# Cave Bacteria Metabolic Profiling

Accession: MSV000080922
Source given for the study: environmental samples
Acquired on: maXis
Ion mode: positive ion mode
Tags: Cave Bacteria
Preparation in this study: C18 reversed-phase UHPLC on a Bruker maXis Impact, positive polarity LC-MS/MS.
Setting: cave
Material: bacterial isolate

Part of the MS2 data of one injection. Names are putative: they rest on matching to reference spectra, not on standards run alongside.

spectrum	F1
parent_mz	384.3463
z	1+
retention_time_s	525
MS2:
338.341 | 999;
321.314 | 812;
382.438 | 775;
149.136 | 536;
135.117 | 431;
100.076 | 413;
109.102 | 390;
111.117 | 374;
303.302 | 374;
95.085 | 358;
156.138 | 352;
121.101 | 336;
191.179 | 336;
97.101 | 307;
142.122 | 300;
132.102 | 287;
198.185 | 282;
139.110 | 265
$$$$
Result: Main product ions: 338.341 C22H44NO+, 321.314 C22H41O+, 135.117 C10H15+, 111.117 C8H15+, 109.102 C8H13+, 100.076 C5H10NO+. Ion C23H46NO3+, likely [M+H]+ of C23H45NO3; structure open. (p = 0.92)

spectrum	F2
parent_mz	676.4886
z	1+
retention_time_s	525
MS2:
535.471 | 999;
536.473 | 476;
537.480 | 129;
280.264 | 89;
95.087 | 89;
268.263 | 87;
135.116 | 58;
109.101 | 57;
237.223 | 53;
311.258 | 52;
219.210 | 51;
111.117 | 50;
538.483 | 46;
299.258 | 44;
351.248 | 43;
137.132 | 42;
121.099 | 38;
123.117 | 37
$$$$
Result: Level 3: PE 31:1 | C36H70NO8P | [M+H]+.

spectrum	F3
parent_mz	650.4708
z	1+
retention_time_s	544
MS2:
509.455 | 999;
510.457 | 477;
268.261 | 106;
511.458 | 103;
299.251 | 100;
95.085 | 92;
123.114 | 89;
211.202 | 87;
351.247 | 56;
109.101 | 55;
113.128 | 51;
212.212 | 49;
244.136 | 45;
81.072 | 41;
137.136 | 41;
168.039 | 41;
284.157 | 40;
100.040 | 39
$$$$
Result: Main product ions: 509.455 C32H61O4+, 268.261 C17H34NO+, 109.101 C8H13+, 95.085 C7H11+. Ion C34H69NO8P+, likely [M+H]+ of C34H68NO8P; structure open. (p = 0.91)

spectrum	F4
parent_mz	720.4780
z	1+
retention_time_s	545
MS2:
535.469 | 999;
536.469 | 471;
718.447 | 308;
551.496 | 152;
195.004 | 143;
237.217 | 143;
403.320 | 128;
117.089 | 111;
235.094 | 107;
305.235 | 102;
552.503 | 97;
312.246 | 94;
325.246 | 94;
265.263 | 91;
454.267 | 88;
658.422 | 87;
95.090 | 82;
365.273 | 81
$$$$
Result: Peaks explained: 403.320 C26H43O3+, 195.004 C5H8O6P+. phosphatidylserine; PS 31:1; C37H70NO10P; [M+H]+.

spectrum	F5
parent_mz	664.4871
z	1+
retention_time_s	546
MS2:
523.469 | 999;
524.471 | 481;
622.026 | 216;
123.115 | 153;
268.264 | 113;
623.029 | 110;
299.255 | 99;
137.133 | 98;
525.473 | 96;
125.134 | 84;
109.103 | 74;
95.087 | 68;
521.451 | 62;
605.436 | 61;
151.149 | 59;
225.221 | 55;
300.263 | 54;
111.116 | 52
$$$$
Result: Lipid: PE 30:0 (C35H70NO8P, [M+H]+).

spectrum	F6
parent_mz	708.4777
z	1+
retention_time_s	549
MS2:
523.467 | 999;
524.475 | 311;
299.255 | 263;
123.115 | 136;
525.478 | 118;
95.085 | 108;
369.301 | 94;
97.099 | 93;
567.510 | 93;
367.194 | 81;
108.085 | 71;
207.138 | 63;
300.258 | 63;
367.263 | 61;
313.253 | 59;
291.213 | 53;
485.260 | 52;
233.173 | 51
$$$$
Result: Lipid: PS 30:0 (C36H70NO10P, [M+H]+).

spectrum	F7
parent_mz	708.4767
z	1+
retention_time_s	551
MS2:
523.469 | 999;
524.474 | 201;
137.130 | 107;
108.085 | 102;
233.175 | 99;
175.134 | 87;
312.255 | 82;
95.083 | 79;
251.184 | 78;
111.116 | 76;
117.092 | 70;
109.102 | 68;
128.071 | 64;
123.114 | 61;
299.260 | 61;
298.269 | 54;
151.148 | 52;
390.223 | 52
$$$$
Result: Main product ions: 312.255 C18H34NO3+, 251.184 C12H27O5+, 233.175 C12H25O4+, 175.134 C9H19O3+, 117.092 C6H13O2+, 111.116 C8H15+. Lipid: PS 30:0 (C36H70NO10P, [M+H]+).

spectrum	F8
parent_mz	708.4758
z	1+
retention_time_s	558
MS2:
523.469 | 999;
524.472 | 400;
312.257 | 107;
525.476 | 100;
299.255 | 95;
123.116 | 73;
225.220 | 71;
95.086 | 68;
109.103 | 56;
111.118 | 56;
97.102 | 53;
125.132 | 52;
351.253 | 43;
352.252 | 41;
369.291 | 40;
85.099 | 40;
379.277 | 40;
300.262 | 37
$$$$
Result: Composition C36H71NO10P+; not identified further. (p = 0.98)

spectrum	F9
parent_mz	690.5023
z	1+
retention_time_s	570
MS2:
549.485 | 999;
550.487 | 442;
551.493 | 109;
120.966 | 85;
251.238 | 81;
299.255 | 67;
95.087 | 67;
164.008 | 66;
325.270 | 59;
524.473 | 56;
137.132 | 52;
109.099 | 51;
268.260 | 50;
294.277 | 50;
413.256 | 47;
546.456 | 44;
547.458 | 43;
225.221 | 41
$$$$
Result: Composition C37H73NO8P+; not identified further. Likely class: Glycerophospholipids. (p = 0.97)

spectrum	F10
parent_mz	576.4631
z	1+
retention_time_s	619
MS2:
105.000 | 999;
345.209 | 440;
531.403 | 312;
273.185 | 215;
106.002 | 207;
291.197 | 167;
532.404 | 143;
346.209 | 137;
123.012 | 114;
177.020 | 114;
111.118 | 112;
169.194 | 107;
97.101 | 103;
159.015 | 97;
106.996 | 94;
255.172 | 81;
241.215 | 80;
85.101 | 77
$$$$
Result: Fragments: 531.403 C30H59O5S+, 169.194 C12H25+, 123.012 C3H7O3S+, 111.118 C8H15+, 105.000 C3H5O2S+, 97.101 C7H13+. Ion C32H66NO5S+, likely [M+NH4]+ of C32H62O5S; structure open. (p = 0.94)

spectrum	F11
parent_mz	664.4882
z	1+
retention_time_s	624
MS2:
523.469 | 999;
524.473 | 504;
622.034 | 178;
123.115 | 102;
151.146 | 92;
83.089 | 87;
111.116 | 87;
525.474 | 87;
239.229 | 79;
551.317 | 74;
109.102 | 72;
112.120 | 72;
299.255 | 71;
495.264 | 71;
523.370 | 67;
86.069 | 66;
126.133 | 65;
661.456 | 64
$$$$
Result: Fragments are those of a phosphatidylethanolamine. Mass fits PE 30:0, C35H70NO8P, as [M+H]+.

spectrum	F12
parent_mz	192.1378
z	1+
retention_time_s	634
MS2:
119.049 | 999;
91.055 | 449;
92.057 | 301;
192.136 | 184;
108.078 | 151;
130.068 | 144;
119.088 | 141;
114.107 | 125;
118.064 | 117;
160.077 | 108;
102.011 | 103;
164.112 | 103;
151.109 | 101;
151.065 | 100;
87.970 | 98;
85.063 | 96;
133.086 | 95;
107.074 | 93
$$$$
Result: Ion C12H18NO+, likely [M+H]+ of C12H17NO; structure open. (p = 0.90).
Chance of each structure for C12H17NO [M+H]+: DEET, CCN(CC)C(=O)c1cccc(C)c1: 0.26; not listed: 0.74

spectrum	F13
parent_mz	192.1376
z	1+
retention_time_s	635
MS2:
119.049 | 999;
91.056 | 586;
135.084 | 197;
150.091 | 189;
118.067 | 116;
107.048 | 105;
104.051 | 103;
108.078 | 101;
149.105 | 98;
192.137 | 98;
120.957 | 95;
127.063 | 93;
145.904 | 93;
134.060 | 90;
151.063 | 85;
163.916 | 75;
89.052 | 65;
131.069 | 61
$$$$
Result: Ion C12H18NO+, likely [M+H]+ of C12H17NO; structure open. Likely class: Benzene and substituted derivatives. (p = 0.96).
Chance of each structure for C12H17NO [M+H]+: DEET, CCN(CC)C(=O)c1cccc(C)c1: 0.39; not listed: 0.61

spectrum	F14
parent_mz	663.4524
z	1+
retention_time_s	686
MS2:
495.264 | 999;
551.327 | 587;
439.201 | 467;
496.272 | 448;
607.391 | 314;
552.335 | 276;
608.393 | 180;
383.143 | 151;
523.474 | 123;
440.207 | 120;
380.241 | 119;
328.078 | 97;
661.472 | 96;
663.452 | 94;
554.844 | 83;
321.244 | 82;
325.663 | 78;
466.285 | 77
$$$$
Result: Neutral losses: C4H8 (butene) to 607.391. C42H63O4P, [M+H]+: Tris(2,4-di-tert-butylphenyl)phosphate or an isomer (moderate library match). CC(C)(C)c1ccc(OP(=O)(Oc2ccc(C(C)(C)C)cc2C(C)(C)C)Oc2ccc(C(C)(C)C)cc2C(C)(C)C)c(C(C)(C)C)c1. Belongs to Organic acids and derivatives > Organic phosphoric acids and derivatives.

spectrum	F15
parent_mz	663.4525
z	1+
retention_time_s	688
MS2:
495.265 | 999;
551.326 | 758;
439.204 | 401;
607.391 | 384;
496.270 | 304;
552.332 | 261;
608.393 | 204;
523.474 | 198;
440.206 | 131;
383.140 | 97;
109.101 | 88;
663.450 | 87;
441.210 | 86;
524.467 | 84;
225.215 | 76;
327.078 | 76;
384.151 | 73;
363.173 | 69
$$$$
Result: [M+H]+ of C42H63O4P. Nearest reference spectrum Tris(2,4-di-tert-butylphenyl)phosphate, CC(C)(C)c1ccc(OP(=O)(Oc2ccc(C(C)(C)C)cc2C(C)(C)C)Oc2ccc(C(C)(C)C)cc2C(C)(C)C)c(C(C)(C)C)c1; the fit is partial, so an isomer is as likely. Belongs to Organic acids and derivatives > Organic phosphoric acids and derivatives.

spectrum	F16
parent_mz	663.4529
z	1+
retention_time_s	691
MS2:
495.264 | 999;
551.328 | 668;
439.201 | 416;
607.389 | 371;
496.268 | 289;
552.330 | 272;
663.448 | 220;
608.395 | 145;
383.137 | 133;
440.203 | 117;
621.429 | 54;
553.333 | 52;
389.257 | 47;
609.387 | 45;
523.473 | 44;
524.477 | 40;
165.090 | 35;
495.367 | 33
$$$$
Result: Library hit: Tris(2,4-di-tert-butylphenyl)phosphate; C42H63O4P; [M+H]+; CC(C)(C)c1ccc(OP(=O)(Oc2ccc(C(C)(C)C)cc2C(C)(C)C)Oc2ccc(C(C)(C)C)cc2C(C)(C)C)c(C(C)(C)C)c1. (Organic acids and derivatives / Organic phosphoric acids and derivatives)
